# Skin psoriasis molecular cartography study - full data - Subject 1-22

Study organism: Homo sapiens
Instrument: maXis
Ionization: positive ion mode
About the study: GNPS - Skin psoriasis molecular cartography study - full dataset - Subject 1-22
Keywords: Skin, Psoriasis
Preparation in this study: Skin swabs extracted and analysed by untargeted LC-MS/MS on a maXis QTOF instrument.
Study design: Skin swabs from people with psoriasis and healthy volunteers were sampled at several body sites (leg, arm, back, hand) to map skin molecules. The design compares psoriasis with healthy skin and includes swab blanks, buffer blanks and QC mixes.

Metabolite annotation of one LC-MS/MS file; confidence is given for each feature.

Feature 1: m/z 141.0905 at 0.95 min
* 141.0924/999 "C8H13O2+ precursor"
* 97.0643/536 "C6H9O+ (C2H4O lost)"
* 123.0801/219 "C8H11O+ (H2O lost)"
* 99.0799/142 "C6H11O+ (C2H2O lost)"
* 95.0860/98 "C7H11+ (CH2O2 lost)"
* 98.0680/94
* 124.0419/93
* 122.9763/81
* 122.0356/74
* 95.0549/61
Call: Ion formula C8H13O2+; adduct and structure open.

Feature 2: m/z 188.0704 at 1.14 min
* 188.0718/999 "C11H10NO2+ precursor"
* 146.0609/311 "C9H8NO+ (C2H2O lost)"
* 118.0654/92 "C8H8N+ (C3H2O2 lost)"
* 144.0804/77 "C10H10N+ (CO2 lost)"
* 171.1038/51
* 99.0811/48
* 169.0883/45
* 170.0610/40 "C11H8NO+ (H2O lost)"
* 141.0923/40
* 171.0703/40
Call: Ion formula C11H10NO2+; adduct and structure open.

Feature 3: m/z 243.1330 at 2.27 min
* 197.1292/999 "C10H17N2O2+ (CH2O2 lost)"
* 243.1323/918 "C11H19N2O4+ precursor"
* 132.1016/289 "C6H14NO2+"
* 86.0969/158 "C5H12N+"
* 129.0647/135 "C5H9N2O2+"
* 225.1142/78
* 225.1427/75
* 198.1329/69
* 207.1465/66
* 208.1408/57
Call: Likely formula C11H18N2O4 ([M+H]+, ion C11H19N2O4+).
Structure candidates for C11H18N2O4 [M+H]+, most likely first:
  Pyroglutamylleucine, CC(C)CC(NC(=O)C1CCC(=O)N1)C(=O)O: 0.38
  PyroglutamylIsoleucine, CCC(C)C(NC(=O)C1CCC(=O)N1)C(=O)O: 0.10
  something else: 0.52

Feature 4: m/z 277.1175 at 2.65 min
* 277.1187/999 "C14H17N2O4+ precursor"
* 120.0811/712 "C8H10N+"
* 166.0867/657 "C9H12NO2+"
* 231.1137/408 "C13H15N2O2+ (CH2O2 lost)"
* 243.1601/127
* 167.0889/117
* 259.1556/93
* 241.1454/91
* 223.1319/84
* 205.1205/64
Call: Likely formula C14H16N2O4 ([M+H]+, ion C14H17N2O4+).

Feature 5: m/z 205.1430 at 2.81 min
* 141.0914/999 "C8H13O2+ (C2H8O2 lost)"
* 187.1341/313 "C10H19O3+ (H2O lost)"
* 97.0649/282 "C6H9O+"
* 205.1463/115
* 123.0785/52
* 188.1398/45
* 95.0867/43 "C7H11+"
* 143.1045/39
* 169.1215/38
* 142.0938/29
Call: Likely formula C10H20O4 ([M+H]+, ion C10H21O4+).

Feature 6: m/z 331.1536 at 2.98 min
* 149.0596/999 "C9H9O2+"
* 287.1268/982 "C17H19O4+ (C2H4O lost)"
* 151.0747/742 "C9H11O2+"
* 331.1537/460 "C19H23O5+ precursor"
* 329.2165/434
* 313.1421/350 "C19H21O4+ (H2O lost)"
* 255.1025/347 "C16H15O3+ (C3H8O2 lost)"
* 137.0596/335 "C8H9O2+"
* 189.0917/242 "C12H13O2+"
* 285.1107/242 "C17H17O4+ (C2H6O lost)"
Call: Ion formula C19H23O5+; adduct and structure open.

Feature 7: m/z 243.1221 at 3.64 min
* 225.1124/999 "C12H17O4+ (H2O lost)"
* 243.1226/875 "C12H19O5+ precursor"
* 179.1075/327 "C11H15O2+ (CH2O2 + H2O lost)"
* 99.0084/264 "C4H3O3+"
* 155.1064/203 "C9H15O2+ (C3H4O3 lost)"
* 107.0851/190 "C8H11+"
* 207.0987/173
* 226.1177/159
* 91.0553/137 "C7H7+"
* 133.0999/115 "C10H13+"
Call: Ion formula C12H19O5+; adduct and structure open.

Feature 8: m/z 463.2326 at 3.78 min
* 283.1701/999 "C19H23O2+"
* 307.1693/968
* 107.0489/819 "C7H7O+"
* 349.1793/692 "C23H25O3+"
* 211.0744/419 "C14H11O2+"
* 463.2316/388 "C25H35O8+ precursor"
* 281.1559/355
* 189.1276/315 "C13H17O+"
* 187.1109/309 "C13H15O+"
* 373.1812/306 "C25H25O3+ (H10O5 lost)"
Call: Likely formula C25H34O8 ([M+H]+, ion C25H35O8+).
Structure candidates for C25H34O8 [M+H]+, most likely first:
  OCC1OC(OC(CCCCc2ccc(O)cc2)CCc2ccc(O)cc2)C(O)C(O)C1O: 0.10
  something else: 0.90
